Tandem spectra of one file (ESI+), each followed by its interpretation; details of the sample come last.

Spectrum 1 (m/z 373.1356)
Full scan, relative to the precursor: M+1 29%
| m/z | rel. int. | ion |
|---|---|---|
| 188.074 | 11 |  |
| 187.071 | 100 | C7H11N2O4+ (C7H10N2O4 lost) |
| 84.044 | 35 | C4H6NO+ |
| 76.039 | 18 | C2H6NO2+ |
Result: Ion formula C14H21N4O8+; adduct and structure open. Likely class: Carboxylic acids and derivatives. Another ion of the same compound would help confirm this. Retention 8.1 min. CE 20.

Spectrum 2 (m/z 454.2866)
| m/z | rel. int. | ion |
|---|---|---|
| 421.270 | 22 |  |
| 420.260 | 15 |  |
| 419.254 | 70 | C21H40O6P+ (H2O + NH3 lost) |
| 418.248 | 12 |  |
| 417.238 | 46 |  |
| 341.303 | 28 |  |
| 340.290 | 24 |  |
| 339.288 | 76 |  |
| 338.275 | 27 |  |
| 337.273 | 96 |  |
| 265.250 | 17 | C18H33O+ (C3H12NO6P lost) |
| 263.236 | 44 | C18H31O+ (C3H14NO6P lost) |
| 173.021 | 36 |  |
| 155.010 | 100 | C3H8O5P+ |
| 109.101 | 13 | C8H13+ |
| 98.984 | 38 | H4O4P+ |
| 95.086 | 17 | C7H11+ |
Result: Ion formula C21H45NO7P+; adduct and structure open. Likely class: Glycerophospholipids. Retention 7.3 min. CE 20.

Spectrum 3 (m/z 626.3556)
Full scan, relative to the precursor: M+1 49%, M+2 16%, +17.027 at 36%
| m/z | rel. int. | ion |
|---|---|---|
| 626.354 | 28 | C32H52NO11+ (precursor) |
| 620.893 | 7 |  |
| 608.343 | 8 | C32H50NO10+ (H2O lost) |
| 590.328 | 6 | C32H48NO9+ (2 H2O lost) |
| 451.327 | 10 | C23H47O8+ (C9H5NO3 lost) |
| 450.321 | 25 | C26H44NO5+ (C6H8O6 lost) |
| 433.315 | 9 |  |
| 432.310 | 26 | C26H42NO4+ (C6H10O7 lost) |
| 416.302 | 6 |  |
| 415.304 | 29 |  |
| 414.300 | 100 | C26H40NO3+ |
Result: C32H52NO11+; most likely C32H51NO11 as [M+H]+. No structure assigned. Likely class: Steroids and steroid derivatives. Retention 6.7 min. CE 20.
Candidates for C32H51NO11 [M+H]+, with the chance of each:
CC(CCC(=O)NCC(=O)O)C1CCC2C3CCC4CC(OC5OC(C(=O)O)C(O)C(O)C5O)CCC4(C)C3CC(O)C12C (in silico) 0.17
Glycochenodeoxycholic acid 3-glucuronide, CC(CCC(=O)NCC(=O)O)C1CCC2C3C(O)CC4CC(OC5OC(C(=O)O)C(O)C(O)C5O)CCC4(C)C3CCC12C 0.15
other 0.68

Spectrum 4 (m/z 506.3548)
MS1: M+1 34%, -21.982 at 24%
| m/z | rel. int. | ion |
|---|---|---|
| 506.362 | 15 | C26H53NO6P+ (precursor) |
| 184.073 | 31 | C5H15NO4P+ |
| 105.112 | 4 |  |
| 104.107 | 100 | C5H14NO+ |
| 86.096 | 5 | C5H12N+ |
Result: [M+H]+ of LPC O-18:2, C26H52NO6P. Retention 5.6 min. CE 20.

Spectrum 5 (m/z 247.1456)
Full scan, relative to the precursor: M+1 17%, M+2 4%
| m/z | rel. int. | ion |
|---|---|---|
| 247.144 | 5 | C14H19N2O2+ (precursor) |
| 189.073 | 12 |  |
| 188.070 | 100 | C11H10NO2+ (C3H9N lost) |
| 170.059 | 8 | C11H8NO+ (C3H11NO lost) |
| 147.063 | 10 |  |
| 146.060 | 93 | C9H8NO+ (C5H11NO lost) |
| 144.081 | 24 | C10H10N+ (C4H9NO2 lost) |
| 143.072 | 6 |  |
| 118.066 | 26 | C8H8N+ (C6H11NO2 lost) |
Result: Ion formula C14H19N2O2+; adduct and structure open. Likely class: Carboxylic acids and derivatives. Retention 7.4 min. CE 20.

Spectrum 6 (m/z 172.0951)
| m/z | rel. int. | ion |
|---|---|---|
| 130.049 | 21 | C5H8NO3+ (C3H6 lost) |
| 114.056 | 100 | C5H8NO2+ (C3H6O lost) |
| 84.045 | 18 | C4H6NO+ (C4H8O2 lost) |
| 68.050 | 53 | C4H6N+ (C4H8O3 lost) |
Result: C8H14NO3+; most likely C8H13NO3 as [M+H]+. No structure assigned. Likely class: Carboxylic acids and derivatives. Retention 7.8 min. CE 20.
Candidates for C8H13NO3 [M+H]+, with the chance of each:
CC(=O)CC1CCC(C(=O)O)N1 (in silico) 0.18
other 0.82

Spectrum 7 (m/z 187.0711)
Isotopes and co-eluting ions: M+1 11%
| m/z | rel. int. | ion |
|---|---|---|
| 85.048 | 6 |  |
| 84.044 | 100 | C4H6NO+ (C3H5NO3 lost) |
| 76.039 | 14 | C2H6NO2+ (C5H5NO2 lost) |
Result: Ion formula C7H11N2O4+; adduct and structure open. Likely class: Carboxylic acids and derivatives. Retention 8.1 min. CE 20.
Candidates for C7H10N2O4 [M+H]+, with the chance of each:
NCC(=O)N1C(=O)CCC1C(=O)O (in silico) 0.14
Pyroglutamylglycine, O=C(O)CNC(=O)C1CCC(O)=N1 0.05
other 0.81

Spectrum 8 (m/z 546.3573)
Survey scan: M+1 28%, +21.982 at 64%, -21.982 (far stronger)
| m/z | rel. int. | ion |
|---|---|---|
| 546.356 | 84 | C26H54NNaO7P+ (precursor) |
| 544.341 | 87 |  |
| 526.332 | 5 |  |
| 185.076 | 8 |  |
| 184.073 | 100 |  |
| 105.110 | 6 |  |
| 104.107 | 77 | C5H14NO+ |
| 86.097 | 4 | C5H12N+ |
Result: Ion formula C26H54NNaO7P+; adduct and structure open. Likely class: Glycerophospholipids. Another ion of the same compound would help confirm this. Retention 5.7 min. CE 20.

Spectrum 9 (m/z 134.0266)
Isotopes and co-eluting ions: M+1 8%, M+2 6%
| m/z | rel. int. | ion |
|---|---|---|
| 134.028 | 12 | C4H8NO2S+ (precursor) |
| 90.017 | 7 |  |
| 88.021 | 100 | C3H6NS+ (CH2O2 lost) |
| 86.990 | 8 | C3H3OS+ (CH5NO lost) |
Result: Ion formula C4H8NO2S+; adduct and structure open. Likely class: Carboxylic acids and derivatives. Retention 8.7 min. CE 20.
Candidates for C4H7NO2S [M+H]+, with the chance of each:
Thiazolidine-4-carboxylic acid, O=C(O)C1CSCN1 0.11
other 0.89

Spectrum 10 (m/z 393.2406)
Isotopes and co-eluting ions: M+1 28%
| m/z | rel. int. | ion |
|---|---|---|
| 393.241 | 17 | C19H38O6P+ (precursor) |
| 239.236 | 20 | C16H31O+ (C3H7O5P lost) |
| 155.010 | 100 | C3H8O5P+ |
| 109.101 | 14 | C8H13+ |
| 98.984 | 15 | H4O4P+ |
| 95.085 | 12 | C7H11+ |
| 85.102 | 14 | C6H13+ |
| 81.070 | 10 | C6H9+ |
| 71.085 | 21 | C5H11+ |
Result: Ion formula C19H38O6P+; adduct and structure open. Retention 5.7 min. CE 20.
Candidates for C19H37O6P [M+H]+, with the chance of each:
CPA(16:0/0:0), CCCCCCCCCCCCCCCC(=O)OCC1COP(=O)(O)O1 0.46
other 0.54

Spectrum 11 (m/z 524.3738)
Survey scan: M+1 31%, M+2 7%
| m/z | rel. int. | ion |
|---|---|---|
| 524.372 | 83 | C26H55NO7P+ (precursor) |
| 522.356 | 28 |  |
| 506.361 | 5 | C26H53NO6P+ (H2O lost) |
| 185.076 | 7 |  |
| 184.073 | 100 | C5H15NO4P+ |
| 105.111 | 4 |  |
| 104.107 | 69 | C5H14NO+ |
Result: Ion formula C26H55NO7P+; adduct and structure open. Likely class: Glycerophospholipids. Retention 5.9 min. CE 20.

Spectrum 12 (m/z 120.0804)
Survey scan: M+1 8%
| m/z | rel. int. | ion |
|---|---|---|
| 120.081 | 100 | C8H10N+ (precursor) |
| 118.065 | 3 |  |
| 105.045 | 22 |  |
| 104.058 | 7 |  |
| 103.054 | 78 | C8H7+ (NH3 lost) |
| 95.049 | 9 |  |
| 93.070 | 12 | C7H9+ (HCN lost) |
| 91.054 | 24 | C7H7+ (CH3N lost) |
| 77.038 | 16 | C6H5+ (C2H5N lost) |
Result: Ion formula C8H10N+; adduct and structure open. Possibly formed in the source. Retention 8.9 min. CE 20.

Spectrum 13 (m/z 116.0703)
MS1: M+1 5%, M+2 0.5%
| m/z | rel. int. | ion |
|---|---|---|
| 116.071 | 12 | C5H10NO2+ (precursor) |
| 71.069 | 5 |  |
| 70.065 | 100 | C4H8N+ (CH2O2 lost) |
Result: Ion formula C5H10NO2+; adduct and structure open. Likely class: Carboxylic acids and derivatives. Possibly formed in the source. Retention 9.0 min. CE 20.

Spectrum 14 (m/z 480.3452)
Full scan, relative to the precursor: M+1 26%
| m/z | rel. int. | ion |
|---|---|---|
| 480.345 | 88 | C24H51NO6P+ (precursor) |
| 184.073 | 27 | C5H15NO4P+ |
| 125.000 | 6 | C2H6O4P+ |
| 105.111 | 6 |  |
| 104.107 | 100 | C5H14NO+ |
| 86.096 | 11 | C5H12N+ |
Result: Ion formula C24H51NO6P+; adduct and structure open. Likely class: Glycerophospholipids. Retention 5.6 min. CE 20.

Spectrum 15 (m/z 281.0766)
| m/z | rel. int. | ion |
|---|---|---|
| 153.034 | 7 |  |
| 152.032 | 100 | C5H7NNaO3+ (C5H7NO3 lost) |
| 115.039 | 7 | C5H7O3+ (C5H7N2NaO3 lost) |
| 73.029 | 9 | C3H5O2+ |
Result: Ion formula C10H14N2NaO6+; adduct and structure open. Another ion of the same compound would help confirm this. Retention 7.6 min. CE 20.

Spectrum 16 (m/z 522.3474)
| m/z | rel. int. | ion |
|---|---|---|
| 520.341 | 7 |  |
| 185.077 | 6 |  |
| 184.073 | 100 | C5H15NO4P+ |
| 104.107 | 67 | C5H14NO+ |
Result: Ion formula C26H53NO7P+; adduct and structure open. Likely class: Glycerophospholipids. Retention 5.8 min. CE 20.

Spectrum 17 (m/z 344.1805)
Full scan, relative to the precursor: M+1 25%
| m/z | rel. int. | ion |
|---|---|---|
| 326.171 | 23 | C15H24N3O5+ (H2O lost) |
| 240.230 | 28 |  |
| 197.127 | 41 | C10H17N2O2+ (C5H9NO4 lost) |
| 120.066 | 100 | C4H10NO3+ |
| 102.055 | 23 | C4H8NO2+ |
| 86.097 | 65 | C5H12N+ |
Result: Ion formula C15H26N3O6+; adduct and structure open. Retention 5.6 min. CE 20.

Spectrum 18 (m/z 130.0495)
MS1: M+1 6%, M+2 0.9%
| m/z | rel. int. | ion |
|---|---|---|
| 130.050 | 10 | C5H8NO3+ (precursor) |
| 84.044 | 100 | C4H6NO+ (CH2O2 lost) |
Result: Ion formula C5H8NO3+; adduct and structure open. Likely class: Carboxylic acids and derivatives. Possibly formed in the source. Retention 7.6 min. CE 20.

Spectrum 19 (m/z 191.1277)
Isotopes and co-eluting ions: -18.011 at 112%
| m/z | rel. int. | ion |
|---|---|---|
| 162.056 | 23 |  |
| 144.043 | 21 |  |
| 137.095 | 38 | C9H13O+ (3 H2O lost) |
| 119.086 | 26 | C9H11+ (H8O4 lost) |
| 109.102 | 24 | C8H13+ (CH6O4 lost) |
| 95.085 | 100 | C7H11+ (C2H8O4 lost) |
Result: C9H19O4+; most likely C9H18O4 as [M+H]+. No structure assigned. Retention 5.1 min. CE 20.
Candidates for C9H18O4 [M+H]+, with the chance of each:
3,8-dihydroxynonanoic acid, CC(O)CCCCC(O)CC(=O)O 0.08
3,9-dihydroxynonanoic acid, O=C(O)CC(O)CCCCCCO 0.03
other 0.89

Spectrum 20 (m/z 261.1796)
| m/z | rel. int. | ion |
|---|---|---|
| 145.105 | 8 |  |
| 144.102 | 74 | C7H14NO2+ (C5H11NO2 lost) |
| 119.090 | 5 |  |
| 118.086 | 100 | C5H12NO2+ (C7H13NO2 lost) |
Result: Ion formula C12H25N2O4+; adduct and structure open. Retention 8.1 min. CE 20.

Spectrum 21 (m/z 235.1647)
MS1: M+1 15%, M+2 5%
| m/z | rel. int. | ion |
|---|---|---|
| 119.090 | 6 |  |
| 118.086 | 100 | C5H12NO2+ (C5H11NO2 lost) |
Result: Ion formula C10H23N2O4+; adduct and structure open. Likely class: Carboxylic acids and derivatives. Retention 8.1 min. CE 20.

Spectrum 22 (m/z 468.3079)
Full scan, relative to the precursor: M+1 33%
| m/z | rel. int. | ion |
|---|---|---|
| 468.309 | 100 | C22H47NO7P+ (precursor) |
| 466.327 | 10 |  |
| 450.301 | 6 | C22H45NO6P+ (H2O lost) |
| 448.307 | 6 |  |
| 431.302 | 4 |  |
| 430.295 | 10 | C19H45NO7P+ (C3H2 lost) |
| 413.291 | 7 |  |
| 412.285 | 19 | C19H43NO6P+ (C3H4O lost) |
| 338.256 | 3 |  |
| 337.253 | 6 |  |
| 319.242 | 3 |  |
| 185.075 | 4 |  |
| 184.073 | 67 | C5H15NO4P+ |
| 105.111 | 4 |  |
| 104.107 | 58 | C5H14NO+ |
| 86.097 | 5 | C5H12N+ |
Result: Ion formula C22H47NO7P+; adduct and structure open. Likely class: Glycerophospholipids. Retention 5.6 min. CE 20.

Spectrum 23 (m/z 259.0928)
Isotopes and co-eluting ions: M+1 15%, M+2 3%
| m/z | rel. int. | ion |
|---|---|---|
| 131.054 | 6 |  |
| 130.050 | 100 | C5H8NO3+ (C5H7NO3 lost) |
| 84.044 | 34 | C4H6NO+ (C6H9NO5 lost) |
Result: Ion formula C10H15N2O6+; adduct and structure open. Likely class: Carboxylic acids and derivatives. Retention 7.7 min. CE 20.

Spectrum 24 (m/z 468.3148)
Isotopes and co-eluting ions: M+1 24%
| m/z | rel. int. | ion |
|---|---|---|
| 468.309 | 100 | C22H47NO7P+ (precursor) |
| 450.302 | 9 | C22H45NO6P+ (H2O lost) |
| 393.242 | 21 |  |
| 313.274 | 16 | C19H37O3+ (C3H10NO4P lost) |
| 184.072 | 70 | C5H15NO4P+ |
| 155.010 | 15 | C3H8O5P+ |
| 104.107 | 62 | C5H14NO+ |
Result: Ion formula C22H47NO7P+; adduct and structure open. Likely class: Glycerophospholipids. Retention 6.7 min. CE 20.

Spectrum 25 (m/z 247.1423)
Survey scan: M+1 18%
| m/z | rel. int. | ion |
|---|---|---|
| 247.142 | 4 | C14H19N2O2+ (precursor) |
| 189.074 | 14 |  |
| 188.070 | 100 | C11H10NO2+ (C3H9N lost) |
| 170.060 | 9 | C11H8NO+ (C3H11NO lost) |
| 147.063 | 8 |  |
| 146.060 | 86 | C9H8NO+ (C5H11NO lost) |
| 144.080 | 17 | C10H10N+ (C4H9NO2 lost) |
| 143.073 | 4 |  |
| 118.065 | 22 | C8H8N+ (C6H11NO2 lost) |
Result: Ion formula C14H19N2O2+; adduct and structure open. Likely class: Carboxylic acids and derivatives. Retention 7.2 min. CE 20.

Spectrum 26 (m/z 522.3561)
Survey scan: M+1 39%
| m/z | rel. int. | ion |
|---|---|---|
| 522.356 | 43 | C26H53NO7P+ (precursor) |
| 520.341 | 9 |  |
| 506.361 | 7 |  |
| 185.076 | 6 |  |
| 184.073 | 100 | C5H15NO4P+ |
| 105.110 | 4 |  |
| 104.107 | 91 | C5H14NO+ |
| 86.096 | 4 | C5H12N+ |
Result: Ion formula C26H53NO7P+; adduct and structure open. Likely class: Glycerophospholipids. Retention 7.3 min. CE 20.

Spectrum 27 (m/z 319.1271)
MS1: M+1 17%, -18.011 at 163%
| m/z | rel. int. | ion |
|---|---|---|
| 303.105 | 19 |  |
| 302.102 | 65 | C16H16NO5+ (NH3 lost) |
| 301.118 | 100 | C16H17N2O4+ (H2O lost) |
| 284.111 | 14 |  |
| 283.107 | 84 | C16H15N2O3+ (2 H2O lost) |
| 256.097 | 65 | C15H14NO3+ (CH5NO2 lost) |
| 255.113 | 62 | C15H15N2O2+ (CH2O2 + H2O lost) |
| 242.101 | 10 |  |
| 241.096 | 68 | C14H13N2O2+ (C2H6O3 lost) |
| 240.089 | 13 |  |
| 227.118 | 11 | C14H15N2O+ (C2H4O4 lost) |
| 226.074 | 14 |  |
Result: C16H19N2O5+; most likely C16H18N2O5 as [M+H]+. No structure assigned. Retention 5.3 min. CE 20.
Candidates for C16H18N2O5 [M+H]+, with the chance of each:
C=CC1=C(C)C(=O)NC1(O)C=C1NC(=O)C(CCC(=O)O)=C1C 0.19
C=CC1=C(C)C(=O)NC1=CC1(O)NC(=O)C(CCC(=O)O)=C1C 0.08
C=CC1=C(C)C(O)(C=C2NC(=O)C(CCC(=O)O)=C2C)NC1=O 0.06
other 0.67

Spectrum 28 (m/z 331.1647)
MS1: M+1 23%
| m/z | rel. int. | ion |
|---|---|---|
| 167.089 | 11 |  |
| 166.086 | 100 | C9H12NO2+ (C9H11NO2 lost) |
| 121.084 | 7 |  |
| 120.081 | 83 | C8H10N+ |
Result: Ion formula C18H23N2O4+; adduct and structure open. Likely class: Carboxylic acids and derivatives. Retention 8.9 min. CE 20.

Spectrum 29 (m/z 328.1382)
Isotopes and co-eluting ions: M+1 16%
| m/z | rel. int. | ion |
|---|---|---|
| 328.140 | 35 | C15H22NO7+ (precursor) |
| 311.134 | 22 |  |
| 310.129 | 42 | C15H20NO6+ (H2O lost) |
| 292.114 | 25 |  |
| 265.127 | 29 |  |
| 208.097 | 56 | C11H14NO3+ (C4H8O4 lost) |
| 166.086 | 100 | C9H12NO2+ (C6H10O5 lost) |
| 162.092 | 50 | C10H12NO+ (C5H10O6 lost) |
| 120.081 | 81 | C8H10N+ |
| 103.039 | 53 | C4H7O3+ |
Result: C15H22NO7+; most likely C15H21NO7 as [M+H]+. No structure assigned. Likely class: Carboxylic acids and derivatives. Retention 7.8 min. CE 20.
Candidates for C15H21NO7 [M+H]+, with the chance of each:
O=C(O)C(Cc1ccccc1)NC1OC(CO)C(O)C(O)C1O (in silico) 0.20
other 0.80

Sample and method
Organism: Homo sapiens
Instrument: Bruker Impact II QqTOF
Preparation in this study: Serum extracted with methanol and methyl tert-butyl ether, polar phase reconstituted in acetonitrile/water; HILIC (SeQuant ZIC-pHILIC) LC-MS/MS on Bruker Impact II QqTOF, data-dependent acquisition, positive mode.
Material: serum
Method: HILIC; SeQuant ZIC-pHILIC Column; Bruker Impact II QqTOF
Clinical group: compensated NAFLD-related cirrhosis
Run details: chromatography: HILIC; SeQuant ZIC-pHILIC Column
Study: Cirrhosis-related metabolomics study
